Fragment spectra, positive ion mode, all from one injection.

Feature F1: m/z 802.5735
**High (over 25%)** 184.073 [C5H15NO4P+]
**Mid (5 to 25%)** 185.076 186.076 385.272
Identity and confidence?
The ion is best explained as C47H81NO7P+.

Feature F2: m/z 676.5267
**High (over 25%)** 313.273 [C19H37O3+] 364.258 [C22H36O4+•]
**Mid (5 to 25%)** 561.673 377.252
What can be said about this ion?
Ion formula C37H75NO7P+; adduct and structure open. Likely class: Glycerophospholipids.

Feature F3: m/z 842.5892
**High (over 25%)** 657.579 [C43H77O4+]
**Mid (5 to 25%)** 603.530 [C39H71O4+] 510.526 732.446 359.877 73.065 [C4H9O+] 189.149 361.723 322.363
What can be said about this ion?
PS 40:3, C46H84NO10P, [M+H]+; phosphatidylserine by its class-specific fragments.

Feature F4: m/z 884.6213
**High (over 25%)** 607.564 [C39H75O4+]
**Mid (5 to 25%)** 506.498 764.033 137.860 270.065 [C12H15O5P+•] 75.940 268.240 73.928
Which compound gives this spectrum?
Lipid: PI 36:0 (C45H87O13P, [M+NH4]+). Only the total of carbons and double bonds is known.

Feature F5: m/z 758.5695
**High (over 25%)** 184.073 [C5H15NO4P+]
**Mid (5 to 25%)** 617.549 [C40H73O4+]
Which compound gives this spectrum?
Ion formula C42H81NO8P+; adduct and structure open.

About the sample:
Organism: Homo sapiens
Mass spectrometer: Thermo Q Exactive Orbitrap
Strain: CWR22res
Extract: butanol-methanol 1:1
Material: prostate cancer cells
Genotype: THEM6 overexpression
Sample metadata: condition: CWR22res_T6_OE; chromatography: Reversed phase; Acquity CSH C18 (100 x 2.1mm, 1.7um)
Title: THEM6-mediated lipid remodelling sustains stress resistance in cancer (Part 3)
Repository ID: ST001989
